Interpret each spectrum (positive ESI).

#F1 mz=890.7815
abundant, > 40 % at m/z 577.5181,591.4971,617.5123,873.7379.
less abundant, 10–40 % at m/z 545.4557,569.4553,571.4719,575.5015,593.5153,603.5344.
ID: The ion is C55H104NO7+. tR 9.6 min.
Annotated peaks: 617.5123: C39H69O5+; 603.5344: C39H71O4+; 593.5153: C37H69O5+; 591.4971: C37H67O5+; 577.5181: C37H69O4+; 575.5015: C37H67O4+; 545.4557: C35H61O4+

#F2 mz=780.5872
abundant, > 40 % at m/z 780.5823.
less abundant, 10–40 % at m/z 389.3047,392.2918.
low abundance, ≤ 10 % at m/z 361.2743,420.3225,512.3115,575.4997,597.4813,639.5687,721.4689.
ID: Level 3: C45H82NO7P | [M+H]+ | PE O-40:5 or isomer. Sum composition; the individual chains are not resolved. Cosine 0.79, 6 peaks. tR 7.7 min.
Annotated peaks: 780.5823: C45H83NO7P+ (precursor); 639.5687: C43H75O3+; 392.2918: C20H43NO4P+; 389.3047: C25H41O3+

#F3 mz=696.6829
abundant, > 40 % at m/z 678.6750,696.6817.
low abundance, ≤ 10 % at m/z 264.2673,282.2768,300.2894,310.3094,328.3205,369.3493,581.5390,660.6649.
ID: Level 3: related to Cer 42:0;O2, with +C2H4O (+44.0262 Da). So [M+H]+ of C44H89NO4. The formula is firmer than the structure. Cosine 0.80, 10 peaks. tR 9.0 min.
Annotated peaks: 696.6817: C44H90NO4+ (precursor); 678.6750: C44H88NO3+ (loss of H2O); 660.6649: C44H86NO2+ (loss of 2 H2O); 328.3205: C20H42NO2+; 310.3094: C20H40NO+; 300.2894: C18H38NO2+; 264.2673: C18H34N+

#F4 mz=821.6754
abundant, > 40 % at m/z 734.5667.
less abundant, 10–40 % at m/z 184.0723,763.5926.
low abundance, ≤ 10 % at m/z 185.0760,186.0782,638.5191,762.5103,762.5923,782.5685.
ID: The ion is C45H94N2O8P+. tR 6.7 min.
Annotated peaks: 763.5926: C41H84N2O8P+ (loss of C4H10); 734.5667: C40H81NO8P+ (loss of C5H13N); 184.0723: C9H12O4+•

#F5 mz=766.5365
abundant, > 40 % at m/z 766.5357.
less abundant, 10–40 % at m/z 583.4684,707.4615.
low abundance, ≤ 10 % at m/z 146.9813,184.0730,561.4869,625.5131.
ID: C41H78NNaO8P+; most likely C41H78NO8P as [M+Na]+. No structure assigned. Likely class: Glycerophospholipids. tR 6.0 min.
Annotated peaks: 766.5357: C41H78NNaO8P+ (precursor); 707.4615: C38H69NaO8P+ (loss of C3H9N); 146.9813: C2H5NaO4P+

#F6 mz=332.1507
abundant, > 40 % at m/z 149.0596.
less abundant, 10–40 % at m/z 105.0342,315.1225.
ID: Diethylene glycol dibenzoate, O=C(OCCOCCOC(=O)c1ccccc1)c1ccccc1; C18H18O5, [M+NH4]+. No standard was run. tR 0.7 min.
Annotated peaks: 315.1225: C18H19O5+ (loss of NH3); 149.0596: C9H9O2+; 105.0342: C7H5O+ benzoyl
Possible structures for C18H18O5 [M+NH4]+ (probability): Diethylene glycol dibenzoate, O=C(OCCOCCOC(=O)c1ccccc1)c1ccccc1: 0.95; other: 0.05

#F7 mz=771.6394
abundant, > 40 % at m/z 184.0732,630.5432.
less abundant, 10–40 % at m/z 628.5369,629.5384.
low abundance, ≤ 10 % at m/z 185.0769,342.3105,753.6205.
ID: Lipid: SM 39:2;O2 (C44H87N2O6P, [M+H]+). tR 6.9 min.
Annotated peaks: 629.5384: C36H74N2O4P+; 184.0732: C5H15NO4P+

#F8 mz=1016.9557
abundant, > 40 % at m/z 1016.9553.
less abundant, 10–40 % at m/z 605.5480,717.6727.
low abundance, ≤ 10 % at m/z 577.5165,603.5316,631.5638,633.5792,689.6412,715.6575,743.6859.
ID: Lipid: TG 62:2 (C65H122O6, [M+NH4]+). tR 11.8 min.
Annotated peaks: 1016.9553: C65H126NO6+ (precursor); 717.6727: C47H89O4+; 715.6575: C47H87O4+; 689.6412: C45H85O4+; 633.5792: C41H77O4+; 631.5638: C41H75O4+; 605.5480: C39H73O4+; 577.5165: C37H69O4+

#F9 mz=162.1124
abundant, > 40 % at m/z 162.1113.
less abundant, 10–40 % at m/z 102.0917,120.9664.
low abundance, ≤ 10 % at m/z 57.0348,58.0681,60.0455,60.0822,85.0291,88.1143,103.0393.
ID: The ion is C7H16NO3+. Likely class: Organonitrogen compounds. tR 0.3 min.
Annotated peaks: 162.1113: C7H16NO3+ (precursor); 103.0393: C4H7O3+ (loss of C3H9N); 102.0917: C5H12NO+ (loss of C2H4O2); 85.0291: C4H5O2+ (loss of C3H11NO)

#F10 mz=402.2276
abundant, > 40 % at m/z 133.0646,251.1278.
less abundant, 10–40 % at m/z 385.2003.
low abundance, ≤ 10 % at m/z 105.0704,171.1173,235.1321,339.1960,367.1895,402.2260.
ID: Best ion formula, uncertain: C23H32NO5+. tR 0.9 min.
Annotated peaks: 402.2260: C23H32NO5+ (precursor); 385.2003: C23H29O5+ (loss of NH3); 367.1895: C23H27O4+ (loss of H2O + NH3); 251.1278: C14H19O4+; 235.1321: C14H19O3+; 171.1173: C13H15+; 133.0646: C9H9O+

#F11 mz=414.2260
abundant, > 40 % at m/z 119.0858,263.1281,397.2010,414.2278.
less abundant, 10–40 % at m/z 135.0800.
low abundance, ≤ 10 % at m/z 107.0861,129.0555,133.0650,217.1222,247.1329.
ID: The ion is C24H32NO5+. tR 0.9 min.
Annotated peaks: 414.2278: C24H32NO5+ (precursor); 397.2010: C24H29O5+ (loss of NH3); 263.1281: C15H19O4+; 247.1329: C15H19O3+; 217.1222: C14H17O2+; 135.0800: C9H11O+; 133.0650: C9H9O+; 129.0555: C6H9O3+; 119.0858: C9H11+; 107.0861: C8H11+

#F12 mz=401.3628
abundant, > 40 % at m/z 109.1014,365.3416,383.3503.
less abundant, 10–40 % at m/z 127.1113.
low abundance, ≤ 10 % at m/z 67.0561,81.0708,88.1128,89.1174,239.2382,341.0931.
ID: C24H49O4+; most likely C24H48O4 as [M+H]+. No structure assigned. tR 3.6 min.
Annotated peaks: 383.3503: C24H47O3+ (loss of H2O); 365.3416: C24H45O2+ (loss of 2 H2O); 127.1113: C8H15O+; 109.1014: C8H13+

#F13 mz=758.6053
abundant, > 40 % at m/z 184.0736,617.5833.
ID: The ion is C43H85NO7P+. tR 8.0 min.
Annotated peaks: 184.0736: C5H15NO4P+

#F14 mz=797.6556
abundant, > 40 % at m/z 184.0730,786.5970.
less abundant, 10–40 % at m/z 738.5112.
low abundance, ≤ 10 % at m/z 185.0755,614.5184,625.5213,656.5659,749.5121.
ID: The ion is C46H90N2O6P+. Likely class: Sphingolipids. tR 7.0 min.
Annotated peaks: 184.0730: C5H15NO4P+

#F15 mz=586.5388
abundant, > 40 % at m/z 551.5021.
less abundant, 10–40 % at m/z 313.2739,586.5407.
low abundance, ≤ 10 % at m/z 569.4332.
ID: C35H72NO5+; most likely C35H68O5 as [M+NH4]+. No structure assigned. tR 7.9 min.
Annotated peaks: 586.5407: C35H72NO5+ (precursor); 551.5021: C35H67O4+ (loss of H2O + NH3); 313.2739: C19H37O3+

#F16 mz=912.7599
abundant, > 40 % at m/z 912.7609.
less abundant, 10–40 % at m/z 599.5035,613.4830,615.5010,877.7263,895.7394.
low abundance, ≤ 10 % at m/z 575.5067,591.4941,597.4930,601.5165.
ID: The ion is C57H102NO7+. tR 9.3 min.
Annotated peaks: 912.7609: C57H102NO7+ (precursor); 895.7394: C57H99O7+ (loss of NH3); 877.7263: C57H97O6+ (loss of H2O + NH3); 615.5010: C39H67O5+; 613.4830: C39H65O5+; 601.5165: C39H69O4+; 599.5035: C39H67O4+

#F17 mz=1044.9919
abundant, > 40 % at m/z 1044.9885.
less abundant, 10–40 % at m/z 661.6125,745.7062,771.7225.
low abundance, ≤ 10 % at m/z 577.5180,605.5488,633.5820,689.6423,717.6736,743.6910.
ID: Best ion formula, uncertain: C67H130NO6+. tR 12.1 min.
Annotated peaks: 1044.9885: C67H130NO6+ (precursor); 771.7225: C51H95O4+; 745.7062: C49H93O4+; 743.6910: C49H91O4+; 717.6736: C47H89O4+; 689.6423: C45H85O4+; 661.6125: C43H81O4+; 633.5820: C41H77O4+; 605.5488: C39H73O4+; 577.5180: C37H69O4+

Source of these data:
Species: Rattus norvegicus
Sex: Male
Time: 14 week of age
Treatment: untrained control
Method: RP LC-QTOF
Material: plasma
Strain: high capacity runner (HCR)
Project: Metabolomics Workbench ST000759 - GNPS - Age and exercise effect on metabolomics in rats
Keywords: Metabolomics Workbench, ST000759, MS analysis
